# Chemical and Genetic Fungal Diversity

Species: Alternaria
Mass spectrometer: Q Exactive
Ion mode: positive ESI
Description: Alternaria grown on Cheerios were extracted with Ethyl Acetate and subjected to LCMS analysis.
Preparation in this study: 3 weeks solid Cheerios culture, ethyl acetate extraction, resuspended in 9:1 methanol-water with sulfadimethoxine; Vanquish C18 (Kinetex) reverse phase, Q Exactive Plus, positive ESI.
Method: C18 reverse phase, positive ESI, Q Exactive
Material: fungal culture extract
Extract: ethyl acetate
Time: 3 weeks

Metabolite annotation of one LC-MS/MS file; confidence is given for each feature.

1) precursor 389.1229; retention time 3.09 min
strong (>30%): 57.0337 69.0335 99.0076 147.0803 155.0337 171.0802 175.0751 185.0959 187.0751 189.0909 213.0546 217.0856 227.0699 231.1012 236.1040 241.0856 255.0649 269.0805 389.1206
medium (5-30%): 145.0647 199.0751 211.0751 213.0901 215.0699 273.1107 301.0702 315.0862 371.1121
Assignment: Composition C20H21O8+; not identified further.
Peak assignments: 57.0337 C3H5O+; 69.0335 C4H5O+; 99.0076 C4H3O3+; 145.0647 C10H9O+; 147.0803 C10H11O+; 155.0337 C7H7O4+; 171.0802 C12H11O+; 175.0751 C11H11O2+; 185.0959 C13H13O+; 187.0751 C12H11O2+; 189.0909 C12H13O2+; 199.0751 C13H11O2+; 211.0751 C14H11O2+; 213.0546 C13H9O3+; 213.0901 C14H13O2+; 215.0699 C13H11O3+; 217.0856 C13H13O3+; 227.0699 C14H11O3+; 231.1012 C14H15O3+; 236.1040 C13H16O4+•; 241.0856 C15H13O3+; 255.0649 C15H11O4+; 269.0805 C16H13O4+; 301.0702 C16H13O6+ (C4H8O2 lost); 315.0862 C17H15O6+ (C3H6O2 lost); 371.1121 C20H19O7+ (H2O lost); 389.1206 precursor

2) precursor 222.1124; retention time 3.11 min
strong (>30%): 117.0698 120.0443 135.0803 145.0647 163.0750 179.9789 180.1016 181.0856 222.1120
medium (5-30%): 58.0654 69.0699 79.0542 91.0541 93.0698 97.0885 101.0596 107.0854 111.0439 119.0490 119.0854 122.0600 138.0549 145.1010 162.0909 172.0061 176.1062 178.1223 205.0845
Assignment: Composition C12H16NO3+; not identified further.
Peak assignments: 58.0654 C3H8N+; 69.0699 C5H9+; 79.0542 C6H7+; 91.0541 C7H7+; 93.0698 C7H9+; 101.0596 C5H9O2+; 107.0854 C8H11+; 111.0439 C6H7O2+; 117.0698 C9H9+; 119.0490 C8H7O+; 119.0854 C9H11+; 120.0443 C7H6NO+; 122.0600 C7H8NO+; 135.0803 C9H11O+ (C3H5NO2 lost); 138.0549 C7H8NO2+ (C5H8O lost); 145.0647 C10H9O+ (C2H7NO2 lost); 145.1010 C11H13+ (CH3NO3 lost); 162.0909 C10H12NO+ (C2H4O2 lost); 163.0750 C10H11O2+ (C2H5NO lost); 176.1062 C11H14NO+ (CH2O2 lost); 178.1223 C11H16NO+ (CO2 lost); 180.1016 C10H14NO2+ (C2H2O lost); 181.0856 C10H13O3+ (C2H3N lost); 222.1120 precursor

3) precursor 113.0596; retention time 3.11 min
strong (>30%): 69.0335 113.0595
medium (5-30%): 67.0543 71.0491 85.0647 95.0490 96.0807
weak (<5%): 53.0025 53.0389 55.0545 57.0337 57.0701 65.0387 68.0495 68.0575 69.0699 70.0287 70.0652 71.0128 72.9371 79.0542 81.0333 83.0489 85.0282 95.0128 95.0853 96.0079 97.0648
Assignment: Composition C6H9O2+; not identified further.
Peak assignments: 55.0545 C4H7+ (C2H2O2 lost); 57.0337 C3H5O+ (C3H4O lost); 57.0701 C4H9+ (C2O2 lost); 65.0387 C5H5+ (CH4O2 lost); 67.0543 C5H7+ (CH2O2 lost); 69.0335 C4H5O+ (C2H4O lost); 69.0699 C5H9+ (CO2 lost); 71.0491 C4H7O+ (C2H2O lost); 85.0282 C4H5O2+ (C2H4 lost); 85.0647 C5H9O+ (CO lost); 95.0490 C6H7O+ (H2O lost); 113.0595 precursor

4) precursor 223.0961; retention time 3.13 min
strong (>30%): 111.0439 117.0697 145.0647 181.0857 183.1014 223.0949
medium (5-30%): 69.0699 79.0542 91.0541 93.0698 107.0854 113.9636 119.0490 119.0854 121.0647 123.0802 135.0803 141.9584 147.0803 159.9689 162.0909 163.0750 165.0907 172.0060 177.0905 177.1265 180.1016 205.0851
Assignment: Composition C12H15O4+; not identified further.
Peak assignments: 69.0699 C5H9+; 79.0542 C6H7+; 91.0541 C7H7+; 93.0698 C7H9+; 107.0854 C8H11+; 111.0439 C6H7O2+; 117.0697 C9H9+; 119.0490 C8H7O+; 119.0854 C9H11+; 121.0647 C8H9O+; 123.0802 C8H11O+; 135.0803 C9H11O+ (C3H4O3 lost); 145.0647 C10H9O+ (C2H6O3 lost); 147.0803 C10H11O+ (C2H4O3 lost); 163.0750 C10H11O2+ (C2H4O2 lost); 165.0907 C10H13O2+ (C2H2O2 lost); 177.0905 C11H13O2+ (CH2O2 lost); 181.0857 C10H13O3+ (C2H2O lost); 205.0851 C12H13O3+ (H2O lost); 223.0949 precursor

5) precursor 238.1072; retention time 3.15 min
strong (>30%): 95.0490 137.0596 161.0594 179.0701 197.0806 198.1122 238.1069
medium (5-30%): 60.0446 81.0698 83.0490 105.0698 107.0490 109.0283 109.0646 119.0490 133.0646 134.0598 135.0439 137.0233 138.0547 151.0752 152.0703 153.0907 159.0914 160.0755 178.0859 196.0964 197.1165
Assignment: Composition C12H16NO4+; not identified further.
Peak assignments: 60.0446 C2H6NO+; 81.0698 C6H9+; 83.0490 C5H7O+; 95.0490 C6H7O+; 105.0698 C8H9+; 107.0490 C7H7O+; 109.0283 C6H5O2+; 109.0646 C7H9O+; 119.0490 C8H7O+; 133.0646 C9H9O+; 134.0598 C8H8NO+; 135.0439 C8H7O2+; 137.0233 C7H5O3+; 137.0596 C8H9O2+; 138.0547 C7H8NO2+; 151.0752 C9H11O2+ (C3H5NO2 lost); 152.0703 C8H10NO2+ (C4H6O2 lost); 153.0907 C9H13O2+ (C3H3NO2 lost); 160.0755 C10H10NO+ (C2H6O3 lost); 161.0594 C10H9O2+ (C2H7NO2 lost); 178.0859 C10H12NO2+ (C2H4O2 lost); 179.0701 C10H11O3+ (C2H5NO lost); 196.0964 C10H14NO3+ (C2H2O lost); 197.0806 C10H13O4+ (C2H3N lost); 238.1069 precursor

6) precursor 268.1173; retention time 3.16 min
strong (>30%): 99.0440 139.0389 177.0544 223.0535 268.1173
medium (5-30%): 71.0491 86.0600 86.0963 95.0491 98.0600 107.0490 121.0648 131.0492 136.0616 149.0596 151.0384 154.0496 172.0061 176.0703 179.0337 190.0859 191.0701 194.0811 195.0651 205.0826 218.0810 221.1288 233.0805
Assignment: Composition C13H18NO5+; not identified further.
Peak assignments: 71.0491 C4H7O+; 86.0600 C4H8NO+; 86.0963 C5H12N+; 95.0491 C6H7O+; 98.0600 C5H8NO+; 99.0440 C5H7O2+; 107.0490 C7H7O+; 121.0648 C8H9O+; 131.0492 C9H7O+; 139.0389 C7H7O3+; 149.0596 C9H9O2+; 151.0384 C8H7O3+; 154.0496 C7H8NO3+; 176.0703 C10H10NO2+ (C3H8O3 lost); 177.0544 C10H9O3+ (C3H9NO2 lost); 179.0337 C9H7O4+ (C4H11NO lost); 190.0859 C11H12NO2+ (C2H6O3 lost); 191.0701 C11H11O3+ (C2H7NO2 lost); 194.0811 C10H12NO3+ (C3H6O2 lost); 195.0651 C10H11O4+ (C3H7NO lost); 218.0810 C12H12NO3+ (CH6O2 lost); 233.0805 C13H13O4+ (H2O + NH3 lost); 268.1173 precursor

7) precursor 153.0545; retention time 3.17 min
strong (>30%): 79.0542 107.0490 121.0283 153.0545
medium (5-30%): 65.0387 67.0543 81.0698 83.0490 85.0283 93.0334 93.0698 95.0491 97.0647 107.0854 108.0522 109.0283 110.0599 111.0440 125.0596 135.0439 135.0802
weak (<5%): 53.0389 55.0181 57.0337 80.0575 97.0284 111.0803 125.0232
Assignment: Composition C8H9O3+; not identified further.
Peak assignments: 55.0181 C3H3O+ (C5H6O2 lost); 65.0387 C5H5+ (C3H4O3 lost); 67.0543 C5H7+ (C3H2O3 lost); 79.0542 C6H7+ (C2H2O3 lost); 81.0698 C6H9+ (C2O3 lost); 83.0490 C5H7O+ (C3H2O2 lost); 85.0283 C4H5O2+ (C4H4O lost); 93.0334 C6H5O+ (C2H4O2 lost); 95.0491 C6H7O+ (C2H2O2 lost); 97.0647 C6H9O+ (C2O2 lost); 107.0490 C7H7O+ (CH2O2 lost); 109.0283 C6H5O2+ (C2H4O lost); 111.0440 C6H7O2+ (C2H2O lost); 121.0283 C7H5O2+ (CH4O lost); 125.0596 C7H9O2+ (CO lost); 135.0439 C8H7O2+ (H2O lost); 153.0545 precursor

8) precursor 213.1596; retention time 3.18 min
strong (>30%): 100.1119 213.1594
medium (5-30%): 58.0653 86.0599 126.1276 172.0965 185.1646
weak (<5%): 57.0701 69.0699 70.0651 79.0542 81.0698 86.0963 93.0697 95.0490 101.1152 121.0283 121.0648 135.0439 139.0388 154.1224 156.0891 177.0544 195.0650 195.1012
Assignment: Ion C11H21N2O2+, likely [M+H]+ of C11H20N2O2; structure open. Class: Carboxylic acids and derivatives.
Peak assignments: 58.0653 C3H8N+; 86.0599 C4H8NO+; 100.1119 C6H14N+; 126.1276 C8H16N+ (C3H5NO2 lost); 154.1224 C9H16NO+ (C2H5NO lost); 185.1646 C10H21N2O+ (CO lost); 213.1594 precursor

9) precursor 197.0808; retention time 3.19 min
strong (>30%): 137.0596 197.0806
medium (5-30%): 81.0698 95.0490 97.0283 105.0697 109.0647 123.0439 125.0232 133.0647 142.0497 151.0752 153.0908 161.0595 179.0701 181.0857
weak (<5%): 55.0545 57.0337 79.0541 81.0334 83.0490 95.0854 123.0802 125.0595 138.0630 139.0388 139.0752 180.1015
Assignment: Composition C10H13O4+; not identified further.
Peak assignments: 55.0545 C4H7+; 57.0337 C3H5O+; 79.0541 C6H7+; 81.0334 C5H5O+; 81.0698 C6H9+; 83.0490 C5H7O+; 95.0490 C6H7O+; 95.0854 C7H11+; 97.0283 C5H5O2+; 105.0697 C8H9+ (C2H4O4 lost); 109.0647 C7H9O+ (C3H4O3 lost); 123.0439 C7H7O2+ (C3H6O2 lost); 123.0802 C8H11O+ (C2H2O3 lost); 125.0232 C6H5O3+ (C4H8O lost); 125.0595 C7H9O2+ (C3H4O2 lost); 133.0647 C9H9O+ (CH2O2 + H2O lost); 137.0596 C8H9O2+ (C2H4O2 lost); 139.0388 C7H7O3+ (C3H6O lost); 139.0752 C8H11O2+ (C2H2O2 lost); 151.0752 C9H11O2+ (CH2O2 lost); 153.0908 C9H13O2+ (CO2 lost); 161.0595 C10H9O2+ (2 H2O lost); 179.0701 C10H11O3+ (H2O lost); 197.0806 precursor

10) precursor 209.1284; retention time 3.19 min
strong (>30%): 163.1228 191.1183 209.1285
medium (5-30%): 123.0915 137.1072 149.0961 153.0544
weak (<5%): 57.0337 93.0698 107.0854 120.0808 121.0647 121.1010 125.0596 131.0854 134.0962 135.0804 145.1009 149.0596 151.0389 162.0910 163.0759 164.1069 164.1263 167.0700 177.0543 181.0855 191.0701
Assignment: Composition C11H17N2O2+; not identified further.
Peak assignments: 57.0337 C3H5O+; 93.0698 C7H9+; 107.0854 C8H11+; 121.0647 C8H9O+ (C3H8N2O lost); 123.0915 C7H11N2+ (C4H6O2 lost); 125.0596 C7H9O2+ (C4H8N2 lost); 131.0854 C10H11+ (CH6N2O2 lost); 134.0962 C9H12N+ (C2H5NO2 lost); 137.1072 C8H13N2+ (C3H4O2 lost); 149.0596 C9H9O2+ (C2H8N2 lost); 149.0961 C10H13O+ (CH4N2O lost); 162.0910 C10H12NO+ (CH5NO lost); 163.0759 C10H11O2+ (CH6N2 lost); 163.1228 C10H15N2+ (CH2O2 lost); 164.1069 C10H14NO+ (CH3NO lost); 191.1183 C11H15N2O+ (H2O lost); 209.1285 precursor

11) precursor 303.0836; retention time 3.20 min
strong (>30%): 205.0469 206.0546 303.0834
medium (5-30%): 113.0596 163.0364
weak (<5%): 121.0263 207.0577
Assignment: Ion C14H16NaO6+, likely [M+Na]+ of C14H16O6; structure open.
Peak assignments: 113.0596 C6H9O2+; 163.0364 C7H8NaO3+; 205.0469 C9H10NaO4+ (C5H6O2 lost); 206.0546 C9H11NaO4+•; 303.0834 precursor
Ranked candidates for C14H16O6 [M+Na]+: COc1cc(C(C)(O)C2OC(=O)C=C2C)oc(=O)c1C (in silico) (0.14); COC1=CC(=O)OC2(C)C1C1C(OC)=CC(=O)OC12C (0.04); none of these (0.82)

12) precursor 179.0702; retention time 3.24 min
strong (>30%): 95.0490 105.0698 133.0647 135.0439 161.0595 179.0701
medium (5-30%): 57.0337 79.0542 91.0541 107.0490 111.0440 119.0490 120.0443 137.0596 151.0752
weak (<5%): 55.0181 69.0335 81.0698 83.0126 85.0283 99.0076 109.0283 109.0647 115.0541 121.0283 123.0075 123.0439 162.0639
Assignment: Composition C10H11O3+; not identified further.
Peak assignments: 55.0181 C3H3O+; 57.0337 C3H5O+; 69.0335 C4H5O+; 79.0542 C6H7+; 81.0698 C6H9+ (C4H2O3 lost); 83.0126 C4H3O2+ (C6H8O lost); 85.0283 C4H5O2+ (C6H6O lost); 91.0541 C7H7+ (C3H4O3 lost); 95.0490 C6H7O+ (C4H4O2 lost); 99.0076 C4H3O3+ (C6H8 lost); 105.0698 C8H9+ (C2H2O3 lost); 107.0490 C7H7O+ (C3H4O2 lost); 109.0283 C6H5O2+ (C4H6O lost); 109.0647 C7H9O+ (C3H2O2 lost); 111.0440 C6H7O2+ (C4H4O lost); 115.0541 C9H7+ (CH2O2 + H2O lost); 119.0490 C8H7O+ (C2H4O2 lost); 121.0283 C7H5O2+ (C3H6O lost); 123.0439 C7H7O2+ (C3H4O lost); 133.0647 C9H9O+ (CH2O2 lost); 135.0439 C8H7O2+ (C2H4O lost); 137.0596 C8H9O2+ (C2H2O lost); 151.0752 C9H11O2+ (CO lost); 161.0595 C10H9O2+ (H2O lost); 179.0701 precursor

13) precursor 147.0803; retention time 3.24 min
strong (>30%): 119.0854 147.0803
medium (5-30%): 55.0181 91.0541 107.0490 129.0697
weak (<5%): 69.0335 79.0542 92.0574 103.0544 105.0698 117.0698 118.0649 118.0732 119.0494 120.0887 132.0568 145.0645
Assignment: Composition C10H11O+; not identified further.
Peak assignments: 55.0181 C3H3O+ (C7H8 lost); 79.0542 C6H7+ (C4H4O lost); 91.0541 C7H7+ (C3H4O lost); 105.0698 C8H9+ (C2H2O lost); 107.0490 C7H7O+ (C3H4 lost); 117.0698 C9H9+ (CH2O lost); 119.0854 C9H11+ (CO lost); 129.0697 C10H9+ (H2O lost); 132.0568 C9H8O+•; 147.0803 precursor

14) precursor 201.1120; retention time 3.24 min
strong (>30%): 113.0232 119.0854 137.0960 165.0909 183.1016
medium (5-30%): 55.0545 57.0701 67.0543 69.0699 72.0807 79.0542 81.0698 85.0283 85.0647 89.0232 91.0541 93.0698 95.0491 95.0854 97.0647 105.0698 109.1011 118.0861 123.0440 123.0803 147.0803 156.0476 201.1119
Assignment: Composition C10H17O4+; not identified further.
Peak assignments: 55.0545 C4H7+; 57.0701 C4H9+; 67.0543 C5H7+; 69.0699 C5H9+; 79.0542 C6H7+; 81.0698 C6H9+; 85.0283 C4H5O2+; 85.0647 C5H9O+; 89.0232 C3H5O3+; 91.0541 C7H7+; 93.0698 C7H9+; 95.0491 C6H7O+; 95.0854 C7H11+; 97.0647 C6H9O+; 105.0698 C8H9+ (C2H8O4 lost); 109.1011 C8H13+ (C2H4O4 lost); 113.0232 C5H5O3+ (C5H12O lost); 119.0854 C9H11+ (CH6O4 lost); 123.0440 C7H7O2+ (C3H10O2 lost); 123.0803 C8H11O+ (C2H6O3 lost); 137.0960 C9H13O+ (CH2O2 + H2O lost); 147.0803 C10H11O+ (3 H2O lost); 165.0909 C10H13O2+ (2 H2O lost); 183.1016 C10H15O3+ (H2O lost); 201.1119 precursor

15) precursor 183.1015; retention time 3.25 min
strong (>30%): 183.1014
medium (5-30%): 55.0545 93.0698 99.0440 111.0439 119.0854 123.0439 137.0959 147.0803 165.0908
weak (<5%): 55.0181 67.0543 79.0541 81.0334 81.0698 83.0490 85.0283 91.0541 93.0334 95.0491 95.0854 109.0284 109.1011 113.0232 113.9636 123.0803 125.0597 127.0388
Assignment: Composition C10H15O3+; not identified further. Co-elutes with 14, which gives this ion as a fragment: possibly formed in the source.
Peak assignments: 55.0181 C3H3O+; 55.0545 C4H7+; 67.0543 C5H7+; 79.0541 C6H7+; 81.0334 C5H5O+; 81.0698 C6H9+; 83.0490 C5H7O+; 85.0283 C4H5O2+ (C6H10O lost); 91.0541 C7H7+ (C3H8O3 lost); 93.0334 C6H5O+ (C4H10O2 lost); 93.0698 C7H9+ (C3H6O3 lost); 95.0491 C6H7O+ (C4H8O2 lost); 95.0854 C7H11+ (C3H4O3 lost); 99.0440 C5H7O2+ (C5H8O lost); 109.0284 C6H5O2+ (C4H10O lost); 109.1011 C8H13+ (C2H2O3 lost); 111.0439 C6H7O2+ (C4H8O lost); 113.0232 C5H5O3+ (C5H10 lost); 119.0854 C9H11+ (CH2O2 + H2O lost); 123.0439 C7H7O2+ (C3H8O lost); 123.0803 C8H11O+ (C2H4O2 lost); 125.0597 C7H9O2+ (C3H6O lost); 127.0388 C6H7O3+ (C4H8 lost); 137.0959 C9H13O+ (CH2O2 lost); 147.0803 C10H11O+ (2 H2O lost); 165.0908 C10H13O2+ (H2O lost); 183.1014 precursor

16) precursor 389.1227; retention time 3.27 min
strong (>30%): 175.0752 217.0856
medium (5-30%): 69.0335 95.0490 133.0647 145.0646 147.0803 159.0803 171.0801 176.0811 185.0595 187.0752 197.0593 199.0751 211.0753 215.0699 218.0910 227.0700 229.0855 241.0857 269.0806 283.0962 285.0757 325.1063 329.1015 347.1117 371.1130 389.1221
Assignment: Composition C20H21O8+; not identified further.
Peak assignments: 69.0335 C4H5O+; 95.0490 C6H7O+; 133.0647 C9H9O+; 145.0646 C10H9O+; 147.0803 C10H11O+; 159.0803 C11H11O+; 171.0801 C12H11O+; 175.0752 C11H11O2+; 185.0595 C12H9O2+; 187.0752 C12H11O2+; 197.0593 C13H9O2+; 199.0751 C13H11O2+; 211.0753 C14H11O2+; 215.0699 C13H11O3+; 217.0856 C13H13O3+; 227.0700 C14H11O3+; 229.0855 C14H13O3+; 241.0857 C15H13O3+; 269.0806 C16H13O4+; 283.0962 C17H15O4+; 285.0757 C16H13O5+; 325.1063 C19H17O5+ (CH2O2 + H2O lost); 329.1015 C18H17O6+ (C2H4O2 lost); 347.1117 C18H19O7+ (C2H2O lost); 371.1130 C20H19O7+ (H2O lost); 389.1221 precursor

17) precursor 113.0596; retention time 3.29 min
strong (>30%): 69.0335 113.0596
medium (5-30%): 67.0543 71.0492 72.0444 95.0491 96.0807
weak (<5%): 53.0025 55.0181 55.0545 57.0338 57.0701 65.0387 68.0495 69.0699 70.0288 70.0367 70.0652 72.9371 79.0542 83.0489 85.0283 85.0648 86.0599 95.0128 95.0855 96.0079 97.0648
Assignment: Composition C6H9O2+; not identified further.
Peak assignments: 55.0181 C3H3O+ (C3H6O lost); 57.0338 C3H5O+ (C3H4O lost); 67.0543 C5H7+ (CH2O2 lost); 69.0335 C4H5O+ (C2H4O lost); 69.0699 C5H9+ (CO2 lost); 71.0492 C4H7O+ (C2H2O lost); 85.0648 C5H9O+ (CO lost); 95.0491 C6H7O+ (H2O lost); 113.0596 precursor

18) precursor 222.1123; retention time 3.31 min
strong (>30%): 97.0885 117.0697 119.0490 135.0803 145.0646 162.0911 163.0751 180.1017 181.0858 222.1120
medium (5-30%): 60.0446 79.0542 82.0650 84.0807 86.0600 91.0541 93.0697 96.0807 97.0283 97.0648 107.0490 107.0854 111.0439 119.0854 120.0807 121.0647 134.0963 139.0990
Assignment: Composition C12H16NO3+; not identified further.
Peak assignments: 60.0446 C2H6NO+; 79.0542 C6H7+; 82.0650 C5H8N+; 84.0807 C5H10N+; 86.0600 C4H8NO+; 91.0541 C7H7+; 93.0697 C7H9+; 96.0807 C6H10N+; 97.0283 C5H5O2+; 97.0648 C6H9O+; 107.0490 C7H7O+; 107.0854 C8H11+; 111.0439 C6H7O2+; 117.0697 C9H9+; 119.0490 C8H7O+; 119.0854 C9H11+; 120.0807 C8H10N+; 121.0647 C8H9O+; 134.0963 C9H12N+ (C3H4O3 lost); 135.0803 C9H11O+ (C3H5NO2 lost); 145.0646 C10H9O+ (C2H7NO2 lost); 162.0911 C10H12NO+ (C2H4O2 lost); 163.0751 C10H11O2+ (C2H5NO lost); 180.1017 C10H14NO2+ (C2H2O lost); 181.0858 C10H13O3+ (C2H3N lost); 222.1120 precursor

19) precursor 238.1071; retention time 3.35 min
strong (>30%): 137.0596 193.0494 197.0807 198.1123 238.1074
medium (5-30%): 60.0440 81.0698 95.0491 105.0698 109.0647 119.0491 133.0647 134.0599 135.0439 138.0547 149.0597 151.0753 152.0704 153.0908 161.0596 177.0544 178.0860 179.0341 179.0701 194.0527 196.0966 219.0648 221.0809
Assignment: Composition C12H16NO4+; not identified further.
Peak assignments: 60.0440 C2H6NO+; 81.0698 C6H9+; 95.0491 C6H7O+; 105.0698 C8H9+; 109.0647 C7H9O+; 119.0491 C8H7O+; 133.0647 C9H9O+; 134.0599 C8H8NO+; 135.0439 C8H7O2+; 137.0596 C8H9O2+; 138.0547 C7H8NO2+; 149.0597 C9H9O2+ (C3H7NO2 lost); 151.0753 C9H11O2+ (C3H5NO2 lost); 152.0704 C8H10NO2+ (C4H6O2 lost); 153.0908 C9H13O2+ (C3H3NO2 lost); 161.0596 C10H9O2+ (C2H7NO2 lost); 177.0544 C10H9O3+ (C2H7NO lost); 178.0860 C10H12NO2+ (C2H4O2 lost); 179.0341 C9H7O4+ (C3H9N lost); 179.0701 C10H11O3+ (C2H5NO lost); 193.0494 C10H9O4+ (C2H7N lost); 196.0966 C10H14NO3+ (C2H2O lost); 197.0807 C10H13O4+ (C2H3N lost); 221.0809 C12H13O4+ (NH3 lost); 238.1074 precursor

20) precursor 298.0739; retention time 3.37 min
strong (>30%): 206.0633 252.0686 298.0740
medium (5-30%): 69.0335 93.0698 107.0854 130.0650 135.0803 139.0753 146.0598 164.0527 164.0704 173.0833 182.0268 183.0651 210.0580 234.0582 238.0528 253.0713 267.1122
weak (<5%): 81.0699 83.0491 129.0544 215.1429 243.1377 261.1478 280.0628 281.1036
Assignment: Ion C13H16NO5S+, likely [M+H]+ of C13H15NO5S; structure open.
Peak assignments: 69.0335 C4H5O+; 81.0699 C6H9+; 83.0491 C5H7O+; 93.0698 C7H9+; 107.0854 C8H11+; 129.0544 C6H9O3+; 130.0650 C9H8N+; 135.0803 C9H11O+; 139.0753 C8H11O2+; 146.0598 C9H8NO+; 164.0527 C9H10NS+; 164.0704 C9H10NO2+; 182.0268 C8H8NO2S+; 183.0651 C9H11O4+; 206.0633 C11H12NOS+ (C2H4O4 lost); 210.0580 C10H12NO2S+ (C3H4O3 lost); 234.0582 C12H12NO2S+ (CH2O2 + H2O lost); 238.0528 C11H12NO3S+ (C2H4O2 lost); 252.0686 C12H14NO3S+ (CH2O2 lost); 298.0740 precursor

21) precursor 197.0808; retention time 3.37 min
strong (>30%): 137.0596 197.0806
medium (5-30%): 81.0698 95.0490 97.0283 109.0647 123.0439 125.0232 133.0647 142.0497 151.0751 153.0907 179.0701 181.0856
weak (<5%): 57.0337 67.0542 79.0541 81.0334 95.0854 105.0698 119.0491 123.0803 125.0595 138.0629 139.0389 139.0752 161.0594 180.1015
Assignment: Composition C10H13O4+; not identified further. Possibly an in-source product of 19.
Peak assignments: 57.0337 C3H5O+; 79.0541 C6H7+; 81.0698 C6H9+; 95.0490 C6H7O+; 95.0854 C7H11+; 97.0283 C5H5O2+; 105.0698 C8H9+ (C2H4O4 lost); 109.0647 C7H9O+ (C3H4O3 lost); 123.0439 C7H7O2+ (C3H6O2 lost); 123.0803 C8H11O+ (C2H2O3 lost); 125.0232 C6H5O3+ (C4H8O lost); 125.0595 C7H9O2+ (C3H4O2 lost); 133.0647 C9H9O+ (CH2O2 + H2O lost); 137.0596 C8H9O2+ (C2H4O2 lost); 139.0389 C7H7O3+ (C3H6O lost); 139.0752 C8H11O2+ (C2H2O2 lost); 151.0751 C9H11O2+ (CH2O2 lost); 153.0907 C9H13O2+ (CO2 lost); 161.0594 C10H9O2+ (2 H2O lost); 179.0701 C10H11O3+ (H2O lost); 197.0806 precursor

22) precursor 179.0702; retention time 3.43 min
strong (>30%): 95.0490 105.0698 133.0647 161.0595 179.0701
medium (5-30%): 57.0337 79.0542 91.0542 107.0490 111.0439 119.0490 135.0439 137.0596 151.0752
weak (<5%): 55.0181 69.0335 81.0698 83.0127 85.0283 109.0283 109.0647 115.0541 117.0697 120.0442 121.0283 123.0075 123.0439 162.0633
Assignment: Composition C10H11O3+; not identified further.
Peak assignments: 55.0181 C3H3O+; 57.0337 C3H5O+; 69.0335 C4H5O+; 79.0542 C6H7+; 81.0698 C6H9+ (C4H2O3 lost); 83.0127 C4H3O2+ (C6H8O lost); 85.0283 C4H5O2+ (C6H6O lost); 91.0542 C7H7+ (C3H4O3 lost); 95.0490 C6H7O+ (C4H4O2 lost); 105.0698 C8H9+ (C2H2O3 lost); 107.0490 C7H7O+ (C3H4O2 lost); 109.0283 C6H5O2+ (C4H6O lost); 109.0647 C7H9O+ (C3H2O2 lost); 111.0439 C6H7O2+ (C4H4O lost); 115.0541 C9H7+ (CH2O2 + H2O lost); 117.0697 C9H9+ (CH2O3 lost); 119.0490 C8H7O+ (C2H4O2 lost); 121.0283 C7H5O2+ (C3H6O lost); 123.0439 C7H7O2+ (C3H4O lost); 133.0647 C9H9O+ (CH2O2 lost); 135.0439 C8H7O2+ (C2H4O lost); 137.0596 C8H9O2+ (C2H2O lost); 151.0752 C9H11O2+ (CO lost); 161.0595 C10H9O2+ (H2O lost); 179.0701 precursor
